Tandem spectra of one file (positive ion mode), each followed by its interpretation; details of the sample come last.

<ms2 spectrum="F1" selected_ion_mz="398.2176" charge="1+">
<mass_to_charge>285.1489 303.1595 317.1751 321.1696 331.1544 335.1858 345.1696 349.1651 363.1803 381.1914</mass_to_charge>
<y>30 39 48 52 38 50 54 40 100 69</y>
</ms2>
C20H32NO7+; most likely C20H28O7 as [M+NH4]+. No structure assigned. Estimated probability 0.97. Elutes at 7.9 min.
Peak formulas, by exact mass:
  285.1489: C18H21O3+
  303.1595: C18H23O4+ (C2H9NO3 lost)
  317.1751: C19H25O4+ (CH7NO3 lost)
  321.1696: C18H25O5+ (C2H7NO2 lost)
  331.1544: C19H23O5+ (CH9NO2 lost)
  335.1858: C19H27O5+ (CH5NO2 lost)
  345.1696: C20H25O5+ (2 H2O + NH3 lost)
  349.1651: C19H25O6+ (CH7NO lost)
  363.1803: C20H27O6+ (H2O + NH3 lost)
  381.1914: C20H29O7+ (NH3 lost)

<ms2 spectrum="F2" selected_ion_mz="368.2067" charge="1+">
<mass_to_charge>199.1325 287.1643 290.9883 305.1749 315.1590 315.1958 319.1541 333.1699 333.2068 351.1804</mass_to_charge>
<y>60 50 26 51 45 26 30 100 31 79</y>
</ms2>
C19H30NO6+; most likely C19H26O6 as [M+NH4]+. No structure assigned. Estimated probability 0.96. Elutes at 7.9 min.
Peak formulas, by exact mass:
  199.1325: C11H19O3+
  287.1643: C18H23O3+ (CH7NO3 lost)
  305.1749: C18H25O4+ (CH5NO2 lost)
  315.1590: C19H23O4+ (2 H2O + NH3 lost)
  319.1541: C18H23O5+ (CH7NO lost)
  333.1699: C19H25O5+ (H2O + NH3 lost)
  351.1804: C19H27O6+ (NH3 lost)

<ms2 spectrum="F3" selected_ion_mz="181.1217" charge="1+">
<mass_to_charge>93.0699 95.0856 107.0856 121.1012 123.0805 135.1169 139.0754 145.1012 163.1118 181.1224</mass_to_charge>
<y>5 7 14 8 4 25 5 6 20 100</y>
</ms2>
Neutral formula C11H16O2 ([M+H]+); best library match Dihydroactinidiolide, SMILES CC1(C)CCCC2(C)OC(=O)C=C12. Elutes at 8.0 min.
Peak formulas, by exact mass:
  93.0699: C7H9+ (C4H8O2 lost)
  95.0856: C7H11+ (C4H6O2 lost)
  107.0856: C8H11+ (C3H6O2 lost)
  121.1012: C9H13+ (C2H4O2 lost)
  123.0805: C8H11O+ (C3H6O lost)
  135.1169: C10H15+ (CH2O2 lost)
  139.0754: C8H11O2+ (C3H6 lost)
  145.1012: C11H13+ (2 H2O lost)
  163.1118: C11H15O+ (H2O lost)
  181.1224: C11H17O2+ precursor

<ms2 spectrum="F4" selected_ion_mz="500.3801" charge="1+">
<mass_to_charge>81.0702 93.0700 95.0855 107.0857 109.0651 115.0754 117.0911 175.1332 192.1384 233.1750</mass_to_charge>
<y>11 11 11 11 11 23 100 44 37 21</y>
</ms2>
Ion formula C24H54NO9+; adduct and structure open. Likely class: Organooxygen compounds. Estimated probability 1.00. Elutes at 8.0 min.
Peak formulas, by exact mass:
  81.0702: C6H9+
  93.0700: C7H9+
  95.0855: C7H11+
  107.0857: C8H11+
  109.0651: C7H9O+
  115.0754: C6H11O2+
  117.0911: C6H13O2+
  175.1332: C9H19O3+
  192.1384: C12H18NO+
  233.1750: C12H25O4+

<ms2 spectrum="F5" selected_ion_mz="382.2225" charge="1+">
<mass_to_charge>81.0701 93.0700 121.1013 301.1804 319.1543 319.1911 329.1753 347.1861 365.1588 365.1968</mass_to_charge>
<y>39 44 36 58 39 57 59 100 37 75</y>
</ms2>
C20H32NO6+; most likely C20H28O6 as [M+NH4]+. No structure assigned. Estimated probability 0.96. Elutes at 8.1 min.
Peak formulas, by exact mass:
  81.0701: C6H9+
  93.0700: C7H9+
  121.1013: C9H13+
  301.1804: C19H25O3+ (CH7NO3 lost)
  319.1543: C18H23O5+ (C2H9NO lost)
  319.1911: C19H27O4+ (CH5NO2 lost)
  329.1753: C20H25O4+ (2 H2O + NH3 lost)
  347.1861: C20H27O5+ (H2O + NH3 lost)
  365.1968: C20H29O6+ (NH3 lost)

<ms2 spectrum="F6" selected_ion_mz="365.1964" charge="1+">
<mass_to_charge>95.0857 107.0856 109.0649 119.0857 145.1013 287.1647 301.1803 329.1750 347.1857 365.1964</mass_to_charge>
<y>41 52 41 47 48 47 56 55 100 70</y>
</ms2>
Ion formula C20H29O6+; adduct and structure open. Estimated probability 1.00. Elutes at 8.1 min.
Peak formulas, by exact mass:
  95.0857: C7H11+
  107.0856: C8H11+
  109.0649: C7H9O+
  119.0857: C9H11+
  145.1013: C11H13+
  287.1647: C18H23O3+ (C2H6O3 lost)
  301.1803: C19H25O3+ (CH2O2 + H2O lost)
  329.1750: C20H25O4+ (2 H2O lost)
  347.1857: C20H27O5+ (H2O lost)
  365.1964: C20H29O6+ precursor

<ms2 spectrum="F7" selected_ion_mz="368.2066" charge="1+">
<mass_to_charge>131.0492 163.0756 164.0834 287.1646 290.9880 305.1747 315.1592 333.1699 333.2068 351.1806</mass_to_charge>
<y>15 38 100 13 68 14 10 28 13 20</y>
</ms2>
C19H30NO6+; most likely C19H26O6 as [M+NH4]+. No structure assigned. Estimated probability 0.98. Elutes at 8.1 min.
Peak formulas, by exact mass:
  131.0492: C9H7O+
  163.0756: C10H11O2+
  164.0834: C10H12O2+•
  287.1646: C18H23O3+ (CH7NO3 lost)
  305.1747: C18H25O4+ (CH5NO2 lost)
  315.1592: C19H23O4+ (2 H2O + NH3 lost)
  333.1699: C19H25O5+ (H2O + NH3 lost)
  351.1806: C19H27O6+ (NH3 lost)

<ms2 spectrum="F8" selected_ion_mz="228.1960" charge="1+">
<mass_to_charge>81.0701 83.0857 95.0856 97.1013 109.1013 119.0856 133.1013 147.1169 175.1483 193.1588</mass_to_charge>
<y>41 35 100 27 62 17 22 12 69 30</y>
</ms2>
Ion formula C13H26NO2+; adduct and structure open. Likely class: Fatty Acyls. Estimated probability 1.00. Elutes at 8.2 min.
Peak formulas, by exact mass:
  81.0701: C6H9+
  83.0857: C6H11+
  95.0856: C7H11+
  97.1013: C7H13+
  109.1013: C8H13+
  119.0856: C9H11+
  133.1013: C10H13+ (C3H13NO2 lost)
  147.1169: C11H15+ (C2H11NO2 lost)
  175.1483: C13H19+ (2 H2O + NH3 lost)
  193.1588: C13H21O+ (H2O + NH3 lost)

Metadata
Source given for the study: environmental samples
Instrument: Q Exactive
Study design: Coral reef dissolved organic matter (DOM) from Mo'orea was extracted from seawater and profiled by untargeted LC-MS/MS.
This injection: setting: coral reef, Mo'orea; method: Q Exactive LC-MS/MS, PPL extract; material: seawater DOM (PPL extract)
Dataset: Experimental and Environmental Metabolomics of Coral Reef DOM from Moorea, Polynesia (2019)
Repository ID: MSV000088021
